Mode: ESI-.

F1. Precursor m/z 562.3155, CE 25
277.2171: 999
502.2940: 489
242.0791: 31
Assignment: Fragment formulas: 502.2940 C25H45NO7P-, 277.2171 C18H29O2-. Lipid: LPC 18:3 (C26H48NO7P, [M+HCOO]-). Retention 1.4 min.

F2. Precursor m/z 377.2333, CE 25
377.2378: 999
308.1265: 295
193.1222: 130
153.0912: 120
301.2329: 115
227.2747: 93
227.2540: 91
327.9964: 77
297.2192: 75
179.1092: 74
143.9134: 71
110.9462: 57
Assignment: Unknown. Retention 1.1 min.

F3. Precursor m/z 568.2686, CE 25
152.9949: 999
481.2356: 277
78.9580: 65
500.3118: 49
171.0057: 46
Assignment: Fragment formulas: 481.2356 C25H38O7P-, 171.0057 C3H8O6P-, 152.9949 C3H6O5P-, 78.9580 O3P-. Ion formula C28H43NO9P-; adduct and structure open. Retention 1.4 min.

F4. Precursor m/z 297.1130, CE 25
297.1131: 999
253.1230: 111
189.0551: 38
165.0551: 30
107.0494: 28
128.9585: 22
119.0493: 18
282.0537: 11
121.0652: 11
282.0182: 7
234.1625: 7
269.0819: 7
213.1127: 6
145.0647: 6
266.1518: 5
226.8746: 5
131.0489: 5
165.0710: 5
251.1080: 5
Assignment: Losses: CO2 (carbon dioxide) to 253.1230. [M-H]- of Enterolactone (C18H18O4); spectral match. O=C1OCC(Cc2cccc(O)c2)C1Cc1cccc(O)c1. Retention 1.2 min.

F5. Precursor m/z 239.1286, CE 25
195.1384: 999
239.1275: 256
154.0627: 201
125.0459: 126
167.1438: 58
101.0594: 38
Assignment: Peaks explained: 195.1384 C12H19O2-, 167.1438 C11H19O-. Ion C13H19O4-, likely [M-H]- of C13H20O4; structure open. Retention 1.2 min.
Chance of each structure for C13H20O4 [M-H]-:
CC(C)CC(=O)C1=C(O)C(CC(C)C)OC1=O 7%
CC(C)(C)C(=O)C1(O)OC(=O)C=C1C(C)(C)C (in silico) 7%
not listed 86%

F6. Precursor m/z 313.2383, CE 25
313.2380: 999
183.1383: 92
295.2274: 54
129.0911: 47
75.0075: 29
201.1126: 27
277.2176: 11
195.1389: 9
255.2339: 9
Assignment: Assigned ions: 295.2274 C18H31O3-, 277.2176 C18H29O2-, 201.1126 C10H17O4-, 195.1389 C12H19O2-, 183.1383 C11H19O2-, 129.0911 C7H13O2-. Ion formula C18H33O4-; adduct and structure open. Class: Fatty Acyls. Retention 1.3 min.

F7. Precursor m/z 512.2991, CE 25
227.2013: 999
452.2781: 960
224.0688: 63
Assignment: Main product ions: 452.2781 C21H43NO7P-, 227.2013 C14H27O2-, 224.0688 C7H15NO5P-. Fragments are those of a lysophosphatidylcholine. Mass fits LPC 14:0, C22H46NO7P, as [M+HCOO]-. Retention 1.5 min.

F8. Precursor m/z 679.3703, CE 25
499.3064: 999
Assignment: Ion formula C36H55O12-; adduct and structure open. Retention 1.3 min.

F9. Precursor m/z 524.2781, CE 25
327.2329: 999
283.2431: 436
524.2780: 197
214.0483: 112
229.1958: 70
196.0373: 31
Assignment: Fragments: 327.2329 C22H31O2-, 283.2431 C21H31-, 214.0483 C5H13NO6P-. LPE 22:6, C27H44NO7P, [M-H]-; lysophosphatidylethanolamine by its class-specific fragments. Retention 1.5 min.

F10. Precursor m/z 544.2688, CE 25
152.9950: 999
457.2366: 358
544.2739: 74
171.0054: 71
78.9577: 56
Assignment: Assigned ions: 457.2366 C23H38O7P-, 171.0054 C3H8O6P-, 152.9950 C3H6O5P-. Ion formula C26H43NO9P-; adduct and structure open. Retention 1.4 min.

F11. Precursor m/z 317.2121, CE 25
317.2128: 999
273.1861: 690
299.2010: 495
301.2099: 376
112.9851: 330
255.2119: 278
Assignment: Peaks explained: 299.2010 C20H27O2-, 273.1861 C18H25O2-, 255.2119 C19H27-. Ion formula C20H29O3-; adduct and structure open. Retention 1.3 min.

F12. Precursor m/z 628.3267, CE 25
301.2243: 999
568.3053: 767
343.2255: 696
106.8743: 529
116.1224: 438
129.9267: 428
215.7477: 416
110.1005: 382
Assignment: Unassigned. Retention 1.3 min.

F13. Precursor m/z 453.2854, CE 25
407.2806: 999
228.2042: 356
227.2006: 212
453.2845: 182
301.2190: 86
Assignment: Main product ions: 407.2806 C24H39O5-, 227.2006 C14H27O2-. Ion formula C25H41O7-; adduct and structure open. Class: Steroids and steroid derivatives. Retention 1.5 min.

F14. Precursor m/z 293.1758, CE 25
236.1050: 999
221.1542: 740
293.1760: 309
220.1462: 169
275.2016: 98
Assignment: Ion C17H25O4-, likely [M-H]- of C17H26O4; structure open. Retention 1.4 min.
Chance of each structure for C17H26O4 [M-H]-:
CC(C)(C)C1=CC(O)(CCC(=O)O)C=C(C(C)(C)C)C1=O 36%
CCOC(=O)C1=CC(O)(C(C)(C)C)C(=O)C(C(C)(C)C)=C1 4%
(3,5-ditert-butyl-4-hydroxyphenyl) 3-hydroxypropanoate, CC(C)(C)c1cc(OC(=O)CCO)cc(C(C)(C)C)c1O 4%
not listed 56%

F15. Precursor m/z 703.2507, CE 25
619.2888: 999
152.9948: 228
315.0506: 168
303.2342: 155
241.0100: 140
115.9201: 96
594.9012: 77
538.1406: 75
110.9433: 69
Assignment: Not annotated. Retention 1.3 min.

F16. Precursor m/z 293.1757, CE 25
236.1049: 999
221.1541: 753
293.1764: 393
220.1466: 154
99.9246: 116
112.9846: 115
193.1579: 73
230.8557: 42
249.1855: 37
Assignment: Ion C17H25O4-, likely [M-H]- of C17H26O4; structure open. Retention 1.2 min.
Chance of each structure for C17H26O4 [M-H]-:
CC(C)(C)C1=CC(O)(CCC(=O)O)C=C(C(C)(C)C)C1=O 36%
CCOC(=O)C1=CC(O)(C(C)(C)C)C(=O)C(C(C)(C)C)=C1 4%
(3,5-ditert-butyl-4-hydroxyphenyl) 3-hydroxypropanoate, CC(C)(C)c1cc(OC(=O)CCO)cc(C(C)(C)C)c1O 4%
not listed 56%

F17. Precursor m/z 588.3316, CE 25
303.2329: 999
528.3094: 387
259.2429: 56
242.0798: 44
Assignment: Peaks explained: 528.3094 C27H47NO7P-, 303.2329 C20H31O2-, 259.2429 C19H31-, 242.0798 C7H17NO6P-. [M+HCOO]- of LPC 20:4, C28H50NO7P (rule-based lipid annotation). Retention 1.5 min.

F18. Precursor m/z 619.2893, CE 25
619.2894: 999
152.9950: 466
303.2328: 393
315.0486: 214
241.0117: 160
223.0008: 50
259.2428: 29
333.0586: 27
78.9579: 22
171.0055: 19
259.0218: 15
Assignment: Main product ions: 303.2328 C20H31O2-, 152.9950 C3H6O5P-. Level 3: LPI 20:4 | C29H49O12P | [M-H]-. Possibly an in-source product of F15. Retention 1.3 min.

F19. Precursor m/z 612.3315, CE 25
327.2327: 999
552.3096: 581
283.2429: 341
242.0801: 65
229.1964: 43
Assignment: Assigned ions: 552.3096 C29H47NO7P-, 327.2327 C22H31O2-. lysophosphatidylcholine; LPC 22:6; C30H50NO7P; [M+HCOO]-. Retention 1.4 min.

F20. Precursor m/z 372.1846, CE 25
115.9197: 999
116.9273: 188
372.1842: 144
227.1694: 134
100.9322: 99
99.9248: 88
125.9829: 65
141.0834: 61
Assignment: No confident match or formula. Retention 1.3 min.

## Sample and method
Organism or sample type: Mus musculus
Acquired on: Thermo Q Exactive Plus Orbitrap
Sample metadata: material: liver; genotype: wild type; method: negative mode, reversed phase C18; treatment: 24 h fasting then N-acetylcysteine; time: 3 h NAC; chromatography: Reversed phase; ACQUITY UPLC CSH C18 (100 x 2.1mm,1.7um)
Dataset: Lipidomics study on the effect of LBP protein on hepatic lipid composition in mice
